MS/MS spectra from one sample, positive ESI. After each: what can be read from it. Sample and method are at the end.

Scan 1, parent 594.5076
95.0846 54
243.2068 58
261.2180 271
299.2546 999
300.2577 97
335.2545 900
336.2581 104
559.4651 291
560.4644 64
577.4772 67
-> diacylglycerol; DG 15:0_18:3; C36H64O5; [M+NH4]+. RT 18.4 min.
Peaks:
- 95.0846 C7H11+
- 261.2180 C18H29O+
- 299.2546 C18H35O3+
- 335.2545 C21H35O3+
- 559.4651 C36H63O4+ (loss of H2O + NH3)
- 560.4644 C35H62NO4+ (loss of CH6O)
- 577.4772 C36H65O5+ (loss of NH3)

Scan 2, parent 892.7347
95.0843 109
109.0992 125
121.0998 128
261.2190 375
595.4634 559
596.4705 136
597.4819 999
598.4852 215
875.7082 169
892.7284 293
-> Lipid: TG 54:8 (C57H94O6, [M+NH4]+). RT 18.2 min.
Peaks:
- 95.0843 C7H11+
- 261.2190 C18H29O+
- 597.4819 C39H65O4+
- 875.7082 C57H95O6+ (loss of NH3)
- 892.7284 C57H98NO6+ precursor

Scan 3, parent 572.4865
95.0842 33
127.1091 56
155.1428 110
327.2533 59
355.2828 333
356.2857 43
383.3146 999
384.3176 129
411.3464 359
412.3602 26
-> Level 3: TG 30:0 | C33H62O6 | [M+NH4]+. RT 19.1 min.
Peaks:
- 155.1428 C10H19O+
- 355.2828 C21H39O4+
- 383.3146 C23H43O4+

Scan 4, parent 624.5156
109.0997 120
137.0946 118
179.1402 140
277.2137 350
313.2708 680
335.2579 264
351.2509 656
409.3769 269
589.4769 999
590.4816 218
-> The ion is C37H70NO6+. Class: Glycerolipids. Estimated probability 1.00. RT 17.3 min.
Peaks:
- 109.0997 C8H13+
- 137.0946 C9H13O+
- 277.2137 C18H29O2+
- 313.2708 C19H37O3+
- 335.2579 C24H33N+•
- 351.2509 C21H35O4+
- 589.4769 C37H65O5+ (loss of H2O + NH3)

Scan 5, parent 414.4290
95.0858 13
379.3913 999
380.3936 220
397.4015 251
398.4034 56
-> Likely formula C26H52O2 ([M+NH4]+, ion C26H56NO2+). Class: Fatty Acyls. Estimated probability 0.98. RT 17.3 min.
Peaks:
- 379.3913 C26H51O+ (loss of H2O + NH3)
- 397.4015 C26H53O2+ (loss of NH3)

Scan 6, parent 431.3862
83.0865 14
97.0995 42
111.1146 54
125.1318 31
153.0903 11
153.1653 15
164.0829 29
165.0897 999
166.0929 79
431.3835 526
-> [M+H]+ of C29H50O2: alpha-Tocopherol, Cc1c(C)c2c(c(C)c1O)CCC(C)(CCCC(C)CCCC(C)CCCC(C)C)O2, or an isomer much like it. Class: Prenol lipids. Estimated probability 0.93. RT 17.9 min.
Candidates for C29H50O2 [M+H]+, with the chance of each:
- 0.13 alpha-Tocopherol, Cc1c(C)c2c(c(C)c1O)CCC(C)(CCCC(C)CCCC(C)CCCC(C)C)O2
- 0.87 something else
Peaks:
- 97.0995 C7H13+
- 165.0897 C10H13O2+
- 431.3835 C29H51O2+ precursor

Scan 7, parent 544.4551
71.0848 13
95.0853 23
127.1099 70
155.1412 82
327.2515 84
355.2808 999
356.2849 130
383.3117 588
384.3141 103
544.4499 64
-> Likely formula C31H58O6 ([M+NH4]+, ion C31H62NO6+). Class: Glycerolipids. Estimated probability 0.99. RT 18.2 min.
Peaks:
- 127.1099 C8H15O+
- 155.1412 C10H19O+
- 327.2515 C19H35O4+
- 355.2808 C21H39O4+
- 383.3117 C23H43O4+
- 544.4499 C31H62NO6+ precursor

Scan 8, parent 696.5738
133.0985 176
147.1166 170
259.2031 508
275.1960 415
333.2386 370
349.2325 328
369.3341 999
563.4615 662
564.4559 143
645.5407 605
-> Likely formula C41H74O7 ([M+NH4]+, ion C41H78NO7+). Estimated probability 0.94. RT 18.2 min.
Peaks:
- 259.2031 C18H27O+
- 333.2386 C21H33O3+
- 369.3341 C23H45O3+
- 563.4615 C35H63O5+
- 564.4559 C34H62NO5+

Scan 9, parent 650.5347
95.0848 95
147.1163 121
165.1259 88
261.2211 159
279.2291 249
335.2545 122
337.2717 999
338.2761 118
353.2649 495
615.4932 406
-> Likely formula C39H68O6 ([M+NH4]+, ion C39H72NO6+). Class: Glycerolipids. Estimated probability 0.98. RT 17.3 min.
Peaks:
- 95.0848 C7H11+
- 165.1259 C11H17O+
- 279.2291 C18H31O2+
- 335.2545 C21H35O3+
- 337.2717 C21H37O3+
- 353.2649 C21H37O4+
- 615.4932 C39H67O5+ (loss of H2O + NH3)

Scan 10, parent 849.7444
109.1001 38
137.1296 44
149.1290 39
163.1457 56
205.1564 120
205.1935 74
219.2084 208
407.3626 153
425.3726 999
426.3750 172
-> The ion is C60H97O2+. Estimated probability 0.96. RT 18.5 min.
Peaks:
- 205.1564 C14H21O+
- 205.1935 C15H25+
- 219.2084 C16H27+
- 407.3626 C30H47+
- 425.3726 C30H49O+

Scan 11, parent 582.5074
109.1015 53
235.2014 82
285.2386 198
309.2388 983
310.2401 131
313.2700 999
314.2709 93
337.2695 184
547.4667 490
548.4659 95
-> Lipid: DG 16:0_16:2 (C35H64O5, [M+NH4]+). RT 18.7 min.
Peaks:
- 285.2386 C17H33O3+
- 309.2388 C19H33O3+
- 313.2700 C19H37O3+
- 337.2695 C21H37O3+
- 547.4667 C35H63O4+ (loss of H2O + NH3)
- 548.4659 C34H62NO4+ (loss of CH6O)

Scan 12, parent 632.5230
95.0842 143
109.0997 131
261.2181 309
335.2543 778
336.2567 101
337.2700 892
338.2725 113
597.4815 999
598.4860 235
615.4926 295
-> Fragments are those of a diacylglycerol. Mass fits DG 18:2_18:3, C39H66O5, as [M+NH4]+. RT 18.1 min.
Peaks:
- 95.0842 C7H11+
- 109.0997 C8H13+
- 261.2181 C18H29O+
- 335.2543 C21H35O3+
- 337.2700 C21H37O3+
- 597.4815 C39H65O4+ (loss of H2O + NH3)
- 615.4926 C39H67O5+ (loss of NH3)

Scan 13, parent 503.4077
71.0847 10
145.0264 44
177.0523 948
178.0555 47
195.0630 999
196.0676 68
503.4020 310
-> The ion is C32H55O4+. Class: Cinnamic acids and derivatives. Estimated probability 0.96. RT 18.8 min.
Peaks:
- 145.0264 C9H5O2+
- 177.0523 C10H9O3+
- 195.0630 C10H11O4+
- 503.4020 C32H55O4+ precursor

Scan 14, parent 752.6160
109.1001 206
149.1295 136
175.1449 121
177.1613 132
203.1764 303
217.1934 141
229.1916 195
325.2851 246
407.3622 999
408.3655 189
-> Likely formula C48H78O5 ([M+NH4]+, ion C48H82NO5+). Estimated probability 0.93. RT 18.7 min.
Peaks:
- 109.1001 C8H13+
- 217.1934 C16H25+
- 325.2851 C24H37+
- 407.3622 C30H47+

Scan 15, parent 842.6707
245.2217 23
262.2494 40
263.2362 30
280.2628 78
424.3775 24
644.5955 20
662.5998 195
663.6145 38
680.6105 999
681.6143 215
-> The ion is C48H92NO10+. Estimated probability 0.96. RT 17.9 min.
Peaks:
- 280.2628 C18H34NO+
- 662.5998 C42H80NO4+
- 680.6105 C42H82NO5+

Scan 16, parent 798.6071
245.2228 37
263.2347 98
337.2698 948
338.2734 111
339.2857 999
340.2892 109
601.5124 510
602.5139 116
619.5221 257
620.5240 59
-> Lipid: MGDG 18:1_18:2 (C45H80O10, [M+NH4]+). RT 17.9 min.
Peaks:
- 263.2347 C18H31O+
- 337.2698 C21H37O3+
- 339.2857 C21H39O3+
- 601.5124 C39H69O4+
- 619.5221 C39H71O5+

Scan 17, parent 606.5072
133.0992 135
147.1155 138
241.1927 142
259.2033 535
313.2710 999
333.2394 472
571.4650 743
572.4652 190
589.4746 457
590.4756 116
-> DG 16:0_18:4, C37H64O5, [M+NH4]+; diacylglycerol by its class-specific fragments. RT 17.9 min.
Peaks:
- 241.1927 C18H25+
- 259.2033 C18H27O+
- 313.2710 C19H37O3+
- 333.2394 C21H33O3+
- 571.4650 C37H63O4+ (loss of H2O + NH3)
- 572.4652 C36H62NO4+ (loss of CH6O)

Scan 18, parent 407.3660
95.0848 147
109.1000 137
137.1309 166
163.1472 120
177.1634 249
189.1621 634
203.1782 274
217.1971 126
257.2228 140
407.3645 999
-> The ion is C30H47+. Estimated probability 0.96. RT 17.3 min.
Candidates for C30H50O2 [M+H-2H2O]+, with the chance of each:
- 0.13 Betulin, C=C(C)C1CCC2(CO)CCC3(C)C(CCC4C5(C)CCC(O)C(C)(C)C5CCC43C)C12
- 0.87 something else
Peaks:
- 95.0848 C7H11+
- 109.1000 C8H13+
- 137.1309 C10H17+
- 163.1472 C12H19+
- 189.1621 C14H21+
- 203.1782 C15H23+
- 407.3645 C30H47+ precursor

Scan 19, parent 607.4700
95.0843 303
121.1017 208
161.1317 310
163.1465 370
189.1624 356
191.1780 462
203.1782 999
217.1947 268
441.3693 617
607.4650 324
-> The ion is C40H63O4+. Class: Prenol lipids. Estimated probability 1.00. RT 17.7 min.
Peaks:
- 95.0843 C7H11+
- 163.1465 C12H19+
- 189.1624 C14H21+
- 191.1780 C14H23+
- 203.1782 C15H23+
- 441.3693 C30H49O2+
- 607.4650 C40H63O4+ precursor

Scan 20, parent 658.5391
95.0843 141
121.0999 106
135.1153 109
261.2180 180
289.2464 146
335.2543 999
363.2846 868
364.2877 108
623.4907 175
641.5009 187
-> Likely formula C41H68O5 ([M+NH4]+, ion C41H72NO5+). Class: Glycerolipids. Estimated probability 0.97. RT 18.4 min.
Peaks:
- 95.0843 C7H11+
- 261.2180 C18H29O+
- 335.2543 C21H35O3+
- 363.2846 C23H39O3+

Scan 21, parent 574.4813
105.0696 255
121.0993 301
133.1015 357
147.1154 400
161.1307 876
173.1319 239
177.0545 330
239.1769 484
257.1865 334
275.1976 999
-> Likely formula C36H60O4 ([M+NH4]+, ion C36H64NO4+). Estimated probability 0.93. RT 17.8 min.
Peaks:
- 105.0696 C8H9+
- 173.1319 C13H17+
- 239.1769 C18H23+
- 257.1865 C18H25O+
- 275.1976 C18H27O2+

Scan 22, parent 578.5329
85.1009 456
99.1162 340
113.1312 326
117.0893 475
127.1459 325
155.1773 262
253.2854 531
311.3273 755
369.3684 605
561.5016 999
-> Likely formula C33H68O6 ([M+NH4]+, ion C33H72NO6+). Class: Organooxygen compounds. Estimated probability 0.92. RT 18.2 min.
Candidates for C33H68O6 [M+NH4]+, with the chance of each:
- 0.10 CCCCCCCCCCCCCCCCCCOCC(C)OCC(C)OCC(C)OCC(C)OCC(C)O
- 0.90 something else
Peaks:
- 85.1009 C6H13+
- 99.1162 C7H15+
- 113.1312 C8H17+
- 117.0893 C6H13O2+
- 155.1773 C11H23+
- 311.3273 C21H43O+
- 561.5016 C33H69O6+ (loss of NH3)

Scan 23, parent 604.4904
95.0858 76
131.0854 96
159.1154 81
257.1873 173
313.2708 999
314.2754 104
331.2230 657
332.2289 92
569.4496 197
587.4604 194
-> Level 3: DG 16:0_18:5 | C37H62O5 | [M+NH4]+. RT 17.7 min.
Peaks:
- 131.0854 C10H11+
- 159.1154 C12H15+
- 257.1873 C18H25O+
- 313.2708 C19H37O3+
- 331.2230 C21H31O3+
- 569.4496 C37H61O4+ (loss of H2O + NH3)
- 587.4604 C37H63O5+ (loss of NH3)

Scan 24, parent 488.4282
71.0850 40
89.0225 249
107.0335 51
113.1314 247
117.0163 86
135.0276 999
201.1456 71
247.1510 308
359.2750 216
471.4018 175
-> Likely formula C28H54O5 ([M+NH4]+, ion C28H58NO5+). Estimated probability 0.99. RT 17.7 min.
Peaks:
- 89.0225 C3H5O3+
- 107.0335 C3H7O4+
- 113.1314 C8H17+
- 135.0276 C4H7O5+
- 247.1510 C12H23O5+
- 359.2750 C20H39O5+
- 471.4018 C28H55O5+ (loss of NH3)

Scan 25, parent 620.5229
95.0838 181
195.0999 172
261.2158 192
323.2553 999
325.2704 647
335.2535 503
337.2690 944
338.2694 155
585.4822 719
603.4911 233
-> Lipid: DG 35:4 (C38H66O5, [M+NH4]+). Only the total of carbons and double bonds is known. RT 18.5 min.
Peaks:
- 95.0838 C7H11+
- 195.0999 C11H15O3+
- 323.2553 C20H35O3+
- 325.2704 C20H37O3+
- 335.2535 C21H35O3+
- 585.4822 C38H65O4+ (loss of H2O + NH3)
- 603.4911 C38H67O5+ (loss of NH3)

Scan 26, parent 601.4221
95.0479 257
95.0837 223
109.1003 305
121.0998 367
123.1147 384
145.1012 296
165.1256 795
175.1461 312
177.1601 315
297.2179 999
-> The ion is C40H57O4+. Class: Prenol lipids. Estimated probability 1.00. RT 18.0 min.
Peaks:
- 95.0479 C6H7O+
- 109.1003 C8H13+
- 165.1256 C11H17O+
- 175.1461 C13H19+
- 297.2179 C21H29O+

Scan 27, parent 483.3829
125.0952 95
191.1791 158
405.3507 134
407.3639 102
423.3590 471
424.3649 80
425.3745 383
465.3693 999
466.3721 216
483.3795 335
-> The ion is C32H51O3+. Estimated probability 0.99. RT 17.3 min.
Peaks:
- 125.0952 C8H13O+
- 405.3507 C30H45+ (loss of C2H6O3)
- 407.3639 C30H47+ (loss of C2H4O3)
- 423.3590 C30H47O+ (loss of C2H4O2)
- 425.3745 C30H49O+ (loss of C2H2O2)
- 465.3693 C32H49O2+ (loss of H2O)
- 483.3795 C32H51O3+ precursor

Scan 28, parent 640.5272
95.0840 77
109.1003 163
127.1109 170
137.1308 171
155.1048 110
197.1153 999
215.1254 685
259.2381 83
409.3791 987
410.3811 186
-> Likely formula C41H66O4 ([M+NH4]+, ion C41H70NO4+). Class: Prenol lipids. Estimated probability 0.96. RT 18.2 min.
Peaks:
- 95.0840 C7H11+
- 109.1003 C8H13+
- 127.1109 C8H15O+
- 137.1308 C10H17+
- 155.1048 C9H15O2+
- 197.1153 C11H17O3+
- 215.1254 C11H19O4+
- 409.3791 C30H49+

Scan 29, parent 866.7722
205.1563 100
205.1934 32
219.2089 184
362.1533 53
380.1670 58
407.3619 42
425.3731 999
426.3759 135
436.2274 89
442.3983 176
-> The ion is C60H100NO2+. Another ion of the same compound would help confirm this. Estimated probability 0.92. RT 18.5 min.
Peaks:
- 205.1563 C14H21O+
- 219.2089 C16H27+
- 407.3619 C30H47+
- 425.3731 C30H49O+

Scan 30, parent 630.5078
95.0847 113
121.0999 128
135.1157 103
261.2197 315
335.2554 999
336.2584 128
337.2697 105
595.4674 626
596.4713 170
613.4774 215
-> Fragments are those of a diacylglycerol. Mass fits DG 18:3_18:3, C39H64O5, as [M+NH4]+. Chain lengths come from the fragments; sn-positions and double-bond positions are open. RT 17.5 min.
Peaks:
- 95.0847 C7H11+
- 261.2197 C18H29O+
- 335.2554 C21H35O3+
- 337.2697 C21H37O3+
- 595.4674 C39H63O4+ (loss of H2O + NH3)
- 613.4774 C39H65O5+ (loss of NH3)

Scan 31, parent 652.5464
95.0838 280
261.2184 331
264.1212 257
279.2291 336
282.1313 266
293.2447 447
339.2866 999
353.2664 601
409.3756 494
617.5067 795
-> The ion is C39H74NO6+. Estimated probability 0.99. RT 18.0 min.
Peaks:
- 261.2184 C18H29O+
- 264.1212 C14H18NO4+
- 279.2291 C18H31O2+
- 282.1313 C14H20NO5+
- 293.2447 C19H33O2+
- 339.2866 C21H39O3+
- 353.2664 C21H37O4+
- 617.5067 C39H69O5+ (loss of H2O + NH3)

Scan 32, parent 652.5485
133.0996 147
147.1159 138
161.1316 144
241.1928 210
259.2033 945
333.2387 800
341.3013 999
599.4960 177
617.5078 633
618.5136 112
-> Ion formula probably C39H74NO6+. RT 17.6 min.
Peaks:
- 241.1928 C18H25+
- 259.2033 C18H27O+
- 333.2387 C21H33O3+
- 341.3013 C21H41O3+
- 599.4960 C39H67O4+ (loss of 2 H2O + NH3)
- 617.5078 C39H69O5+ (loss of H2O + NH3)

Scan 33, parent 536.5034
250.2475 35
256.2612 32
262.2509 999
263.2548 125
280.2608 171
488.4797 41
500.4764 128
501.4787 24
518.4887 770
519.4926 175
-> Likely formula C34H65NO3 ([M+H]+, ion C34H66NO3+). Class: Sphingolipids. Estimated probability 0.99. RT 17.5 min.
Peaks:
- 262.2509 C18H32N+
- 280.2608 C18H34NO+
- 488.4797 C33H62NO+ (loss of CH4O2)
- 500.4764 C34H62NO+ (loss of 2 H2O)
- 518.4887 C34H64NO2+ (loss of H2O)

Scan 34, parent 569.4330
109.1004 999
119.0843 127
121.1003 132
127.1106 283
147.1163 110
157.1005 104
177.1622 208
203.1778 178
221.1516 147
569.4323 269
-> Likely formula C40H56O2 ([M+H]+, ion C40H57O2+). Class: Prenol lipids. Estimated probability 0.91. RT 17.3 min.
Candidates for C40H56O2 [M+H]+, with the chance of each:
- 0.30 Zeaxanthin, CC(C=CC=C(C)C=CC1=C(C)CC(O)CC1(C)C)=CC=CC=C(C)C=CC=C(C)C=CC1=C(C)CC(O)CC1(C)C
- 0.05 CC(C=CC=C(C)C=CC1=C(C)CCCC1(C)C)=CC=CC=C(C)C=CC=C(C)C1=CC2C(C)(C)CC(O)CC2(C)O1
- 0.04 Cryptocapsin, CC(C=CC=C(C)C=CC(=O)C1(C)CC(O)CC1(C)C)=CC=CC=C(C)C=CC=C(C)C=CC1=C(C)CCCC1(C)C
- 0.61 something else
Peaks:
- 109.1004 C8H13+
- 119.0843 C9H11+
- 127.1106 C8H15O+
- 157.1005 C12H13+
- 177.1622 C13H21+
- 203.1778 C15H23+
- 221.1516 C14H21O2+
- 569.4323 C40H57O2+ precursor

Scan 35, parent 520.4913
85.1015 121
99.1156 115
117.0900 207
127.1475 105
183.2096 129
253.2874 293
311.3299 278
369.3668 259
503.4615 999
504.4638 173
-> Likely formula C30H62O5 ([M+NH4]+, ion C30H66NO5+). Estimated probability 0.96. RT 17.7 min.
Candidates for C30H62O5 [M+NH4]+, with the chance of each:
- 0.13 CCCCCCCCCCCCCCCCCCOCC(C)OCC(C)OCC(C)OCC(C)O
- 0.04 2-[2-[2-(2-octadecoxypropoxy)propoxy]propoxy]propan-1-ol, CCCCCCCCCCCCCCCCCCOC(C)COC(C)COC(C)COC(C)CO
- 0.83 something else
Peaks:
- 99.1156 C7H15+
- 117.0900 C6H13O2+
- 127.1475 C9H19+
- 183.2096 C13H27+
- 253.2874 C18H37+
- 503.4615 C30H63O5+ (loss of NH3)

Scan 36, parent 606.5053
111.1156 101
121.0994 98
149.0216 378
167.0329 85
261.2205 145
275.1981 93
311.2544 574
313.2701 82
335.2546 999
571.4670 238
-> Fragments are those of a diacylglycerol. Mass fits DG 16:1_18:3, C37H64O5, as [M+NH4]+. Chain lengths come from the fragments; sn-positions and double-bond positions are open. RT 18.3 min.
Peaks:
- 111.1156 C8H15+
- 149.0216 C8H5O3+
- 167.0329 C8H7O4+
- 261.2205 C18H29O+
- 275.1981 C18H27O2+
- 311.2544 C19H35O3+
- 313.2701 C19H37O3+
- 335.2546 C21H35O3+
- 571.4670 C37H63O4+ (loss of H2O + NH3)

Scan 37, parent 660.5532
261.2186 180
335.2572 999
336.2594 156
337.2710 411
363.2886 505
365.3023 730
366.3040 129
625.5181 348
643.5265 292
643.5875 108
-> The ion is C41H74NO5+. Class: Glycerolipids. Estimated probability 1.00. RT 19.1 min.
Peaks:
- 261.2186 C18H29O+
- 335.2572 C21H35O3+
- 337.2710 C21H37O3+
- 365.3023 C23H41O3+
- 643.5265 C41H71O5+ (loss of NH3)

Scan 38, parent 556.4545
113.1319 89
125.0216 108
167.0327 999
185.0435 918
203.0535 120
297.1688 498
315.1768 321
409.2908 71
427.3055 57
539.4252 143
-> Likely formula C32H58O6 ([M+NH4]+, ion C32H62NO6+). Class: Fatty Acyls. Estimated probability 0.99. RT 17.7 min.
Peaks:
- 113.1319 C8H17+
- 125.0216 C6H5O3+
- 167.0327 C8H7O4+
- 185.0435 C8H9O5+
- 203.0535 C8H11O6+
- 297.1688 C16H25O5+
- 315.1768 C16H27O6+
- 539.4252 C32H59O6+ (loss of NH3)

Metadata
Source: Euphorbia lagascae
MS platform: maXis
This injection: setting: botanical garden greenhouse; extract: ethyl acetate then acetonitrile; material: whole plant, pooled specimens; method: LC-MS/MS reverse phase C18, ESI positive, qTOF maXis II
Study: Metabolomic profiles of 43 Euphorbia species
MassIVE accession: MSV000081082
